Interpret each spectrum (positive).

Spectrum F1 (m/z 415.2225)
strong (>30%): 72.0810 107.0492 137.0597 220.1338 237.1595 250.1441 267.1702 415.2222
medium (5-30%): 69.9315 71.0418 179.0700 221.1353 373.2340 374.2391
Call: C23H31N2O5+; most likely C23H30N2O5 as [M+H]+. No structure assigned. Class: Phenols. Retention 3.3 min.
Structure candidates for C23H30N2O5 [M+H]+, most likely first: COc1cc(CCC(=O)NCCCCNC(=O)CCc2ccc(O)cc2)ccc1O (in silico): 21% | not listed: 79%

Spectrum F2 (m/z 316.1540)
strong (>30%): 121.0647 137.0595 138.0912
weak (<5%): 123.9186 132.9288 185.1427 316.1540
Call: C18H22NO4+; most likely C18H21NO4 as [M+H]+. No structure assigned. Class: Phenols. Retention 3.4 min.
Structure candidates for C18H21NO4 [M+H]+, most likely first: n-dihydroferuloyltyramine, COc1cc(CCC(=O)NCCc2ccc(O)cc2)ccc1O: 46% | not listed: 54%

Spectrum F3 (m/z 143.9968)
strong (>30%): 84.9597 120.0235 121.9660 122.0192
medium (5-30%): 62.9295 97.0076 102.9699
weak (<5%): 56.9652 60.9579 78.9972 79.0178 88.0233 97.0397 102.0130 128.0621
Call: Unassigned. Retention 3.7 min.

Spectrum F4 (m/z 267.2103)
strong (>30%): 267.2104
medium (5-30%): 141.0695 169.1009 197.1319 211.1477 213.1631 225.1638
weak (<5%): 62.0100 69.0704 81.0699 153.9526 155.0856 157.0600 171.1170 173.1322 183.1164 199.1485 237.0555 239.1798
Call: Ion formula C20H27+; adduct and structure open. Retention 4.1 min.

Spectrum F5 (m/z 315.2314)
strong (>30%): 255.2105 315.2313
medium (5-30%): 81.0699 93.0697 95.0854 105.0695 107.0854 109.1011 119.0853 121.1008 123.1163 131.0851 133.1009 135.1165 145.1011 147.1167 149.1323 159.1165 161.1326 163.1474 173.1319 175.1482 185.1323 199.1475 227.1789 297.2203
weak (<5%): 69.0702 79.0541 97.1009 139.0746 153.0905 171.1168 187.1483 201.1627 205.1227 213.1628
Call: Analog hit: Androsterone | CC12CCC3C(CCC4CC(O)CCC43C)C1CCC2=O | [M+H-H2O]+ | delta +42.0106 | +C2H2O. 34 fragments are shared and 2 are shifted. That gives C21H31O2+. Most simply an acetyl group added, position undetermined. The formula is firmer than the structure. Retention 4.3 min.

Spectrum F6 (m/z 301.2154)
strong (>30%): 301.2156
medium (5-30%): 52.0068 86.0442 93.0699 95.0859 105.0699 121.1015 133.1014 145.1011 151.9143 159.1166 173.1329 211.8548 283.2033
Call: Ion formula C20H29O2+; adduct and structure open. Retention 5.2 min.

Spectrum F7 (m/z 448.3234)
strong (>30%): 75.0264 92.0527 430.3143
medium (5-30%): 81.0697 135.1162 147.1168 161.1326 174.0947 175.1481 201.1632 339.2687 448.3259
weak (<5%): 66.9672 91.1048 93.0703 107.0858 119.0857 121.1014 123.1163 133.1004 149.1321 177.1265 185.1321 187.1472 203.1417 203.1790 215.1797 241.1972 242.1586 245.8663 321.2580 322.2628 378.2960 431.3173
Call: Tentative composition C27H46NO2S+. Retention 5.3 min.

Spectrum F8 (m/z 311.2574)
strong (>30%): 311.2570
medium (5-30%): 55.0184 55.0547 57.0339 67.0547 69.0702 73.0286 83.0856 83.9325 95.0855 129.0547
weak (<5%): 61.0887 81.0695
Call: Ion formula C19H35O3+; adduct and structure open. Retention 6.3 min.

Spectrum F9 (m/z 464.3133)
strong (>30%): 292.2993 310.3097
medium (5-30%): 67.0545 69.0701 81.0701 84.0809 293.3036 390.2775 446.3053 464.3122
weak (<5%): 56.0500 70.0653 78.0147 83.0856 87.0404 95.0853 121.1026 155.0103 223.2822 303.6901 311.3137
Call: C23H47NO6P+; most likely C23H46NO6P as [M+H]+. No structure assigned. Class: Glycerophospholipids. Retention 6.5 min.
Structure candidates for C23H46NO6P [M+H]+, most likely first: CCCCCC=CCC=CCCCCCCCCNCCOP(=O)(O)OCC(O)CO (in silico): 13% | not listed: 87%

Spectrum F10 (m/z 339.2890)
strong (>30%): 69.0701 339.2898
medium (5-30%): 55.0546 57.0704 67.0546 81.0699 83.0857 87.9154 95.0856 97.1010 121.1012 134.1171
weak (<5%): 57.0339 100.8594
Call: Ion formula C21H39O3+; adduct and structure open. Retention 6.7 min.

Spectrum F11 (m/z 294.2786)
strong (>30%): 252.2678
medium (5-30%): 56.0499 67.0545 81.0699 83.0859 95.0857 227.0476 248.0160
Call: Tentative composition C19H36NO+. Retention 6.8 min.
Structure candidates for C19H37NO2 [M+H-H2O]+, most likely first: CCCCCCCCCCCCC=CC(O)C(C)NC(C)=O (in silico): 10% | CCCCCCCCCCCCCC=CC(O)CNC(C)=O (in silico): 4% | not listed: 86%

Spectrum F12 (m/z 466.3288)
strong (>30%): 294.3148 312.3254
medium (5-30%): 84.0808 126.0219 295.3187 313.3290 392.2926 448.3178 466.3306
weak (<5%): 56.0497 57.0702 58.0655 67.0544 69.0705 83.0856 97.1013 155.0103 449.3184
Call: C23H49NO6P+; most likely C23H48NO6P as [M+H]+. No structure assigned. Class: Glycerophospholipids. Retention 7.0 min.
Structure candidates for C23H48NO6P [M+H]+, most likely first: CCCCCCCCC=CCCCCCCCCNCCOP(=O)(O)OCC(O)CO (in silico): 15% | not listed: 85%

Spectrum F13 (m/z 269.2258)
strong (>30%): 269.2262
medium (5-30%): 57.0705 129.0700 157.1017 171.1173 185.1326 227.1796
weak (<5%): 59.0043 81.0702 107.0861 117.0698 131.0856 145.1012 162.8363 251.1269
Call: Ion formula C20H29+; adduct and structure open. Retention 7.8 min.
Structure candidates, most likely first: CC(C)(O)c1ccc2c(c1)CCC1C(C)(C)CCCC21C as [M+H-H2O]+: 19% | C=C(C)c1ccc2c(c1)CCC1C(C)(C)CCCC21C as [M+H]+: 5% | not listed: 76%

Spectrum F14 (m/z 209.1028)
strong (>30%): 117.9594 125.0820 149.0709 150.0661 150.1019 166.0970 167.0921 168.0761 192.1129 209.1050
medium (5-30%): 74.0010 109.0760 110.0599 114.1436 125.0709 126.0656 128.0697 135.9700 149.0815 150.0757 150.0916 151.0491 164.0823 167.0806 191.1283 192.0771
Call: Ion formula C9H13N4O2+; adduct and structure open. Retention 11.7 min.

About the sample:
Species: Rattus norvegicus
Mass spectrometer: Q Exactive
Setting: site MI
Material: cecum
Method: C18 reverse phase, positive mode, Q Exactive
Extract: 50% MeOH
Project: CMI - SEED - Cecum Metabolomics
